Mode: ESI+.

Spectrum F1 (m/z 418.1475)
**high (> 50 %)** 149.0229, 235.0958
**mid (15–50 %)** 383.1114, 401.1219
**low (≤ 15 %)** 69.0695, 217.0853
C21H24NO8+; most likely C21H20O8 as [M+NH4]+. No structure assigned. tR 14.0 min.
Candidates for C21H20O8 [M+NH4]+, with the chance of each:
CC(C)(COC(=O)c1ccc(C(=O)O)cc1)COC(=O)c1ccc(C(=O)O)cc1: 17%
CC(C)(COC(=O)c1ccccc1C(=O)O)COC(=O)c1ccccc1C(=O)O: 7%
CC(C)(COC(=O)c1cccc(C(=O)O)c1)COC(=O)c1cccc(C(=O)O)c1: 7%
4-[5-(4-carboxybenzoyl)oxypentoxycarbonyl]benzoic acid, O=C(O)c1ccc(C(=O)OCCCCCOC(=O)c2ccc(C(=O)O)cc2)cc1: 4%
none of these: 65%
Peaks:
m/z 69.0695 C5H9+
m/z 149.0229 C8H5O3+
m/z 217.0853 C13H13O3+
m/z 235.0958 C13H15O4+
m/z 383.1114 C21H19O7+ (H2O + NH3 lost)
m/z 401.1219 C21H21O8+ (NH3 lost)

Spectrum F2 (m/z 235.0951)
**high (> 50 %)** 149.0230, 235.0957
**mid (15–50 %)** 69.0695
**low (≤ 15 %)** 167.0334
The ion is C13H15O4+. tR 14.0 min.
Candidates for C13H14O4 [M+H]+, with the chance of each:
O=C1OCCCCCOC(=O)c2ccccc21: 9%
4,4-dimethyl-3,5-dihydro-2,6-benzodioxonine-1,7-dione, CC1(C)COC(=O)c2ccccc2C(=O)OC1: 5%
CC1(C)COC(=O)c2cccc(c2)C(=O)OC1: 4%
none of these: 82%
Peaks:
m/z 69.0695 C5H9+
m/z 149.0230 C8H5O3+ (C5H10O lost)
m/z 167.0334 C8H7O4+ (C5H8 lost)
m/z 235.0957 C13H15O4+ (precursor)

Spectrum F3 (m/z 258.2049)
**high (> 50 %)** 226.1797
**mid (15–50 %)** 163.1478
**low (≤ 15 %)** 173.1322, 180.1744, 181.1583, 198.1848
C14H28NO3+; most likely C14H27NO3 as [M+H]+. No structure assigned. Likely class: Fatty Acyls. tR 14.1 min.
Candidates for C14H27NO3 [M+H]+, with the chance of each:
COC(=O)CCCCCCCCCCCC(N)=O (in silico): 9%
14-amino-14-oxotetradecanoic acid, NC(=O)CCCCCCCCCCCCC(=O)O (in silico): 3%
none of these: 88%
Peaks:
m/z 163.1478 C12H19+ (C2H9NO3 lost)
m/z 173.1322 C13H17+ (CH11NO3 lost)
m/z 180.1744 C12H22N+ (C2H6O3 lost)
m/z 181.1583 C12H21O+ (C2H7NO2 lost)
m/z 198.1848 C12H24NO+ (C2H4O2 lost)
m/z 226.1797 C13H24NO2+ (CH4O lost)

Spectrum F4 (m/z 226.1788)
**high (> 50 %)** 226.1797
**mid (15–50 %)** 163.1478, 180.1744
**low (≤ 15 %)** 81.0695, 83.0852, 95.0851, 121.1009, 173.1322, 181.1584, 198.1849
The ion is C13H24NO2+. tR 14.1 min.
Peaks:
m/z 81.0695 C6H9+
m/z 83.0852 C6H11+
m/z 95.0851 C7H11+
m/z 121.1009 C9H13+
m/z 163.1478 C12H19+ (CH5NO2 lost)
m/z 173.1322 C13H17+ (2 H2O + NH3 lost)
m/z 180.1744 C12H22N+ (CH2O2 lost)
m/z 181.1584 C12H21O+ (CH3NO lost)
m/z 198.1849 C12H24NO+ (CO lost)
m/z 226.1797 C13H24NO2+ (precursor)

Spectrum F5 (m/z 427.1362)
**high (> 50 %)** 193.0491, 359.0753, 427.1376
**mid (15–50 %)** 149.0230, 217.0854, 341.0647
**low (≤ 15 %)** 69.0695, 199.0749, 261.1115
Ion formula probably C23H23O8+. tR 14.1 min.
Peaks:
m/z 69.0695 C5H9+
m/z 149.0230 C8H5O3+
m/z 193.0491 C10H9O4+
m/z 199.0749 C13H11O2+
m/z 217.0854 C13H13O3+
m/z 261.1115 C15H17O4+
m/z 341.0647 C18H13O7+ (C5H10O lost)
m/z 359.0753 C18H15O8+ (C5H8 lost)
m/z 427.1376 C23H23O8+ (precursor)

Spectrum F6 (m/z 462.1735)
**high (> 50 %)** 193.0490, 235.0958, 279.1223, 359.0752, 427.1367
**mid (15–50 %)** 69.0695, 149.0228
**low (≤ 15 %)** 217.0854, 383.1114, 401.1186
C23H28NO9+; most likely C23H24O9 as [M+NH4]+. No structure assigned. tR 14.2 min.
Peaks:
m/z 69.0695 C5H9+
m/z 149.0228 C8H5O3+
m/z 193.0490 C10H9O4+
m/z 217.0854 C13H13O3+
m/z 235.0958 C13H15O4+
m/z 279.1223 C15H19O5+
m/z 359.0752 C18H15O8+
m/z 383.1114 C21H19O7+ (C2H9NO2 lost)
m/z 427.1367 C23H23O8+ (H2O + NH3 lost)

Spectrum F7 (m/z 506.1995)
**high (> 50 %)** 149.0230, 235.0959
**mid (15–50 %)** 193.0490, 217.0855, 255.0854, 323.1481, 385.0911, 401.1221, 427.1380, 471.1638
C25H32NO10+; most likely C25H28O10 as [M+NH4]+. No structure assigned. tR 14.2 min.
Peaks:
m/z 149.0230 C8H5O3+
m/z 193.0490 C10H9O4+
m/z 217.0855 C13H13O3+
m/z 235.0959 C13H15O4+
m/z 255.0854 C12H15O6+
m/z 323.1481 C17H23O6+
m/z 401.1221 C21H21O8+
m/z 427.1380 C23H23O8+ (C2H9NO2 lost)
m/z 471.1638 C25H27O9+ (H2O + NH3 lost)

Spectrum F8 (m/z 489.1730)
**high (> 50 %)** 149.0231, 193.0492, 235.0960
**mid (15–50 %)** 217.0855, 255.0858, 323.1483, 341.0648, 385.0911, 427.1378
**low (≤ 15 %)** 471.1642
The ion is C25H29O10+. tR 14.2 min.
Peaks:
m/z 149.0231 C8H5O3+
m/z 193.0492 C10H9O4+
m/z 217.0855 C13H13O3+
m/z 235.0960 C13H15O4+
m/z 255.0858 C12H15O6+
m/z 323.1483 C17H23O6+
m/z 341.0648 C18H13O7+
m/z 385.0911 C20H17O8+
m/z 427.1378 C23H23O8+ (C2H6O2 lost)
m/z 471.1642 C25H27O9+ (H2O lost)

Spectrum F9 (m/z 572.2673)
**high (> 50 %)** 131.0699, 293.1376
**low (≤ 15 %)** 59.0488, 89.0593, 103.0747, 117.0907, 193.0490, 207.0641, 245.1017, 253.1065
C27H42NO12+; most likely C27H38O12 as [M+NH4]+. No structure assigned. tR 14.2 min.
Peaks:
m/z 59.0488 C3H7O+
m/z 89.0593 C4H9O2+
m/z 103.0747 C5H11O2+
m/z 117.0907 C6H13O2+
m/z 131.0699 C6H11O3+
m/z 193.0490 C10H9O4+
m/z 207.0641 C11H11O4+
m/z 245.1017 C11H17O6+
m/z 253.1065 C13H17O5+
m/z 293.1376 C16H21O5+

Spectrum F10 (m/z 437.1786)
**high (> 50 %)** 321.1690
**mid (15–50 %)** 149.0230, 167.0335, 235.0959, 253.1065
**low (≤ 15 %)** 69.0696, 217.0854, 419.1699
Ion formula probably C22H29O9+. tR 14.3 min.
Peaks:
m/z 69.0696 C5H9+
m/z 149.0230 C8H5O3+
m/z 167.0335 C8H7O4+
m/z 217.0854 C13H13O3+
m/z 235.0959 C13H15O4+
m/z 253.1065 C13H17O5+
m/z 321.1690 C18H25O5+
m/z 419.1699 C22H27O8+ (H2O lost)

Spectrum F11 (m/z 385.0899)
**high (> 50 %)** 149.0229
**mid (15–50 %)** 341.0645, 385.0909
The ion is C20H17O8+. tR 14.3 min.
Candidates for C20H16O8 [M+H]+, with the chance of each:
O=C1OCCOC(=O)c2ccc(cc2)C(=O)OCCOC(=O)c2ccc1cc2: 30%
O=C1OCCOC(=O)c2cccc(c2)C(=O)OCCOC(=O)c2cccc1c2: 9%
O=C1OCCOC(=O)c2ccccc2C(=O)OCCOC(=O)c2ccccc21: 4%
none of these: 57%
Peaks:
m/z 149.0229 C8H5O3+
m/z 341.0645 C18H13O7+ (C2H4O lost)
m/z 385.0909 C20H17O8+ (precursor)

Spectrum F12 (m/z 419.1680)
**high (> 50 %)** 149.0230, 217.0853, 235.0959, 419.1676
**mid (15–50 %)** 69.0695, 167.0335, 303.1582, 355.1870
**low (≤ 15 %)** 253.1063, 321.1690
Ion formula probably C22H27O8+. tR 14.3 min.
Peaks:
m/z 69.0695 C5H9+
m/z 149.0230 C8H5O3+
m/z 167.0335 C8H7O4+
m/z 217.0853 C13H13O3+
m/z 235.0959 C13H15O4+
m/z 253.1063 C13H17O5+
m/z 303.1582 C18H23O4+
m/z 321.1690 C18H25O5+ (C4H2O3 lost)
m/z 419.1676 C22H27O8+ (precursor)

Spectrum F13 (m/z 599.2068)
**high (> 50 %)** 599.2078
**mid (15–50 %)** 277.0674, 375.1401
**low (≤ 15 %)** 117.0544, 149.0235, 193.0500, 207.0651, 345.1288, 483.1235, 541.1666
C29H36NaO12+; most likely C29H36O12 as [M+Na]+. No structure assigned. tR 14.3 min.
Peaks:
m/z 117.0544 C5H9O3+
m/z 149.0235 C8H5O3+
m/z 207.0651 C11H11O4+
m/z 277.0674 C12H14NaO6+
m/z 345.1288 C17H22NaO6+
m/z 375.1401 C18H24NaO7+
m/z 483.1235 C23H24NaO10+
m/z 541.1666 C26H30NaO11+ (C3H6O lost)
m/z 599.2078 C29H36NaO12+ (precursor)

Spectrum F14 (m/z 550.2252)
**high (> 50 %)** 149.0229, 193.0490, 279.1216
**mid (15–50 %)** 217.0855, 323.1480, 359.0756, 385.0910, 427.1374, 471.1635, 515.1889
C27H36NO11+; most likely C27H32O11 as [M+NH4]+. No structure assigned. tR 14.4 min.
Peaks:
m/z 149.0229 C8H5O3+
m/z 193.0490 C10H9O4+
m/z 217.0855 C13H13O3+
m/z 279.1216 C15H19O5+
m/z 323.1480 C17H23O6+
m/z 359.0756 C18H15O8+
m/z 471.1635 C25H27O9+ (C2H9NO2 lost)
m/z 515.1889 C27H31O10+ (H2O + NH3 lost)

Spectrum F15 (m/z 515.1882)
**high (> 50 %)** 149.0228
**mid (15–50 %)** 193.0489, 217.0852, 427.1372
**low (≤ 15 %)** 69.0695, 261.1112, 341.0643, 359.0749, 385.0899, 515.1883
Ion formula probably C27H31O10+. Co-elutes with F14, which gives this ion as a fragment: possibly formed in the source. tR 14.4 min.
Peaks:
m/z 69.0695 C5H9+
m/z 149.0228 C8H5O3+
m/z 193.0489 C10H9O4+
m/z 217.0852 C13H13O3+
m/z 261.1112 C15H17O4+
m/z 341.0643 C18H13O7+
m/z 359.0749 C18H15O8+
m/z 385.0899 C20H17O8+
m/z 427.1372 C23H23O8+ (C4H8O2 lost)
m/z 515.1883 C27H31O10+ (precursor)

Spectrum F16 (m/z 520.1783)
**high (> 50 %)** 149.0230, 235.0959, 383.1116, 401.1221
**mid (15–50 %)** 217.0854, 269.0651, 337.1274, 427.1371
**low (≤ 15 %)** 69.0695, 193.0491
C25H30NO11+; most likely C25H26O11 as [M+NH4]+. No structure assigned. tR 14.4 min.
Peaks:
m/z 69.0695 C5H9+
m/z 149.0230 C8H5O3+
m/z 193.0491 C10H9O4+
m/z 217.0854 C13H13O3+
m/z 235.0959 C13H15O4+
m/z 269.0651 C12H13O7+
m/z 337.1274 C17H21O7+
m/z 383.1116 C21H19O7+
m/z 401.1221 C21H21O8+
m/z 427.1371 C23H23O8+ (C2H7NO3 lost)

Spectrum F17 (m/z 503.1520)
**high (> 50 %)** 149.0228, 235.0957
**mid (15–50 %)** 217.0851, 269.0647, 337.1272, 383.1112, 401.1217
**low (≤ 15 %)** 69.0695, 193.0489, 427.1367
The ion is C25H27O11+. tR 14.4 min.
Peaks:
m/z 69.0695 C5H9+
m/z 149.0228 C8H5O3+
m/z 193.0489 C10H9O4+
m/z 217.0851 C13H13O3+
m/z 235.0957 C13H15O4+
m/z 269.0647 C12H13O7+
m/z 337.1272 C17H21O7+
m/z 383.1112 C21H19O7+
m/z 401.1217 C21H21O8+
m/z 427.1367 C23H23O8+ (C2H4O3 lost)

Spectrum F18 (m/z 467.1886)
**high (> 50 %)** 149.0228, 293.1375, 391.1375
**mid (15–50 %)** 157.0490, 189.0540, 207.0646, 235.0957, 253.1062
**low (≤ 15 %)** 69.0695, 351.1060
The ion is C23H31O10+. tR 14.4 min.
Peaks:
m/z 69.0695 C5H9+
m/z 149.0228 C8H5O3+
m/z 157.0490 C7H9O4+
m/z 189.0540 C11H9O3+
m/z 207.0646 C11H11O4+
m/z 235.0957 C13H15O4+
m/z 253.1062 C13H17O5+
m/z 293.1375 C16H21O5+
m/z 351.1060 C17H19O8+
m/z 391.1375 C20H23O8+ (C3H8O2 lost)

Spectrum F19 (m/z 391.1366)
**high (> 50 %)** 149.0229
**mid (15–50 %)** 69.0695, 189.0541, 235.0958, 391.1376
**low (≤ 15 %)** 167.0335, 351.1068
The ion is C20H23O8+. tR 14.4 min.
Peaks:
m/z 69.0695 C5H9+
m/z 149.0229 C8H5O3+
m/z 167.0335 C8H7O4+
m/z 189.0541 C11H9O3+
m/z 235.0958 C13H15O4+
m/z 351.1068 C17H19O8+ (C3H4 lost)
m/z 391.1376 C20H23O8+ (precursor)

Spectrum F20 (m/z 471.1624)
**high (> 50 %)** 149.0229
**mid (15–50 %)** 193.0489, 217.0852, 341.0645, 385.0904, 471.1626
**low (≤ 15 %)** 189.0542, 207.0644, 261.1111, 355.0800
Ion formula probably C25H27O9+. Another ion of the same compound would help confirm this. tR 14.5 min.
Peaks:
m/z 149.0229 C8H5O3+
m/z 189.0542 C11H9O3+
m/z 193.0489 C10H9O4+
m/z 207.0644 C11H11O4+
m/z 217.0852 C13H13O3+
m/z 261.1111 C15H17O4+
m/z 341.0645 C18H13O7+
m/z 355.0800 C19H15O7+
m/z 385.0904 C20H17O8+ (C5H10O lost)
m/z 471.1626 C25H27O9+ (precursor)

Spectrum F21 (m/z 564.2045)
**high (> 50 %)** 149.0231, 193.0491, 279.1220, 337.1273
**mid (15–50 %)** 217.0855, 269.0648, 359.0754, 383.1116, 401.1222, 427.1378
C27H34NO12+; most likely C27H30O12 as [M+NH4]+. No structure assigned. tR 14.5 min.
Peaks:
m/z 149.0231 C8H5O3+
m/z 193.0491 C10H9O4+
m/z 217.0855 C13H13O3+
m/z 269.0648 C12H13O7+
m/z 279.1220 C15H19O5+
m/z 337.1273 C17H21O7+
m/z 359.0754 C18H15O8+
m/z 383.1116 C21H19O7+
m/z 401.1222 C21H21O8+
m/z 427.1378 C23H23O8+

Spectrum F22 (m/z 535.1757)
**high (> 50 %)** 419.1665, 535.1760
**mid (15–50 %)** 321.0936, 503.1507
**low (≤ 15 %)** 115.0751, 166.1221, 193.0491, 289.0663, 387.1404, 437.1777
C24H32NaO12+; most likely C24H32O12 as [M+Na]+. No structure assigned. tR 14.5 min.
Peaks:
m/z 115.0751 C6H11O2+
m/z 193.0491 C10H9O4+
m/z 321.0936 C14H18NaO7+
m/z 387.1404 C19H24NaO7+
m/z 419.1665 C20H28NaO8+
m/z 437.1777 C20H30NaO9+ (C4H2O3 lost)
m/z 503.1507 C23H28NaO11+ (CH4O lost)
m/z 535.1760 C24H32NaO12+ (precursor)

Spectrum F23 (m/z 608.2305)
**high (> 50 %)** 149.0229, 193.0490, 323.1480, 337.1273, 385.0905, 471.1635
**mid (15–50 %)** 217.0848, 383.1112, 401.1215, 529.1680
C29H38NO13+; most likely C29H34O13 as [M+NH4]+. No structure assigned. tR 14.5 min.
Peaks:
m/z 149.0229 C8H5O3+
m/z 193.0490 C10H9O4+
m/z 217.0848 C13H13O3+
m/z 323.1480 C17H23O6+
m/z 337.1273 C17H21O7+
m/z 383.1112 C21H19O7+
m/z 385.0905 C20H17O8+
m/z 401.1215 C21H21O8+
m/z 471.1635 C25H27O9+
m/z 529.1680 C27H29O11+ (C2H9NO2 lost)

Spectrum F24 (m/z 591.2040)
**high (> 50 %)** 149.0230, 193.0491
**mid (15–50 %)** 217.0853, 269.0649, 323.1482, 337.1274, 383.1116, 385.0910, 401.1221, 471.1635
The ion is C29H35O13+. tR 14.6 min.
Peaks:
m/z 149.0230 C8H5O3+
m/z 193.0491 C10H9O4+
m/z 217.0853 C13H13O3+
m/z 269.0649 C12H13O7+
m/z 323.1482 C17H23O6+
m/z 337.1274 C17H21O7+
m/z 383.1116 C21H19O7+
m/z 385.0910 C20H17O8+
m/z 401.1221 C21H21O8+
m/z 471.1635 C25H27O9+

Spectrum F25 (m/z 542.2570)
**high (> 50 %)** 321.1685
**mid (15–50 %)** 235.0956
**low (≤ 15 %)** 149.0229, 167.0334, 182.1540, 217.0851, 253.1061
C26H40NO11+; most likely C26H36O11 as [M+NH4]+. No structure assigned. Another ion of the same compound would help confirm this. tR 14.6 min.
Peaks:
m/z 149.0229 C8H5O3+
m/z 167.0334 C8H7O4+
m/z 182.1540 C11H20NO+
m/z 217.0851 C13H13O3+
m/z 235.0956 C13H15O4+
m/z 253.1061 C13H17O5+
m/z 321.1685 C18H25O5+

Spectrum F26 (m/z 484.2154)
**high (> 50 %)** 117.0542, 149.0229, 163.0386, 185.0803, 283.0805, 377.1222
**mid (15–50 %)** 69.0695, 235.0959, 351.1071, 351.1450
The ion is C23H34NO10+. tR 14.6 min.
Peaks:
m/z 69.0695 C5H9+
m/z 117.0542 C5H9O3+
m/z 149.0229 C8H5O3+
m/z 163.0386 C9H7O3+
m/z 185.0803 C9H13O4+
m/z 235.0959 C13H15O4+
m/z 283.0805 C13H15O7+
m/z 351.1071 C17H19O8+
m/z 351.1450 C21H21NO4+•

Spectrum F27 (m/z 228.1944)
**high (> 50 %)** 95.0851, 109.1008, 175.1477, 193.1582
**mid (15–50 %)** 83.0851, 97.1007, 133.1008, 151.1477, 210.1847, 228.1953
The ion is C13H26NO2+. Likely class: Fatty Acyls. tR 14.6 min.
Peaks:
m/z 83.0851 C6H11+
m/z 95.0851 C7H11+
m/z 97.1007 C7H13+
m/z 109.1008 C8H13+
m/z 133.1008 C10H13+ (C3H13NO2 lost)
m/z 151.1477 C11H19+ (C2H7NO2 lost)
m/z 175.1477 C13H19+ (2 H2O + NH3 lost)
m/z 193.1582 C13H21O+ (H2O + NH3 lost)
m/z 210.1847 C13H24NO+ (H2O lost)
m/z 228.1953 C13H26NO2+ (precursor)

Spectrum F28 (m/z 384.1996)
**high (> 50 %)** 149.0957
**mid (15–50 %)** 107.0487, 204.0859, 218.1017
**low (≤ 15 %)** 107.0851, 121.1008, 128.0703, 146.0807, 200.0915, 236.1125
The ion is C19H30NO7+. tR 14.7 min.
Peaks:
m/z 107.0487 C7H7O+
m/z 107.0851 C8H11+
m/z 121.1008 C9H13+
m/z 128.0703 C6H10NO2+
m/z 146.0807 C6H12NO3+
m/z 149.0957 C10H13O+
m/z 200.0915 C9H14NO4+
m/z 204.0859 C8H14NO5+
m/z 218.1017 C9H16NO5+
m/z 236.1125 C9H18NO6+

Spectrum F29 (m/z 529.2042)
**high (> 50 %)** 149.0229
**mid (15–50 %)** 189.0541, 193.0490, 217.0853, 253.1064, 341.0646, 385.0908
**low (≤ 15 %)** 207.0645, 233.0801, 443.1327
Ion formula probably C28H33O10+. tR 14.8 min.
Peaks:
m/z 149.0229 C8H5O3+
m/z 189.0541 C11H9O3+
m/z 193.0490 C10H9O4+
m/z 207.0645 C11H11O4+
m/z 217.0853 C13H13O3+
m/z 233.0801 C13H13O4+
m/z 253.1064 C13H17O5+
m/z 341.0646 C18H13O7+
m/z 385.0908 C20H17O8+
m/z 443.1327 C23H23O9+ (C5H10O lost)

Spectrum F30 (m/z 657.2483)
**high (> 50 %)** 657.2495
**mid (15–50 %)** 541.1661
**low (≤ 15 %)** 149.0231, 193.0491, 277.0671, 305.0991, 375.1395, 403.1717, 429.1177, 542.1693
C32H42NaO13+; most likely C32H42O13 as [M+Na]+. No structure assigned. tR 14.8 min.
Peaks:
m/z 149.0231 C8H5O3+
m/z 193.0491 C10H9O4+
m/z 277.0671 C12H14NaO6+
m/z 305.0991 C14H18NaO6+
m/z 375.1395 C18H24NaO7+
m/z 403.1717 C20H28NaO7+
m/z 429.1177 C22H21O9+
m/z 541.1661 C26H30NaO11+
m/z 657.2495 C32H42NaO13+ (precursor)

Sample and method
Source given for the study: environmental samples
Mass spectrometer: LTQ Orbitrap Elite
Preparation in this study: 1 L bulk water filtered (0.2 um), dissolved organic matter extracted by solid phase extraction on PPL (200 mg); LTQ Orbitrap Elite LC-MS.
Material: bulk seawater dissolved organic matter
Extract: solid phase extraction, PPL 200 mg
Title: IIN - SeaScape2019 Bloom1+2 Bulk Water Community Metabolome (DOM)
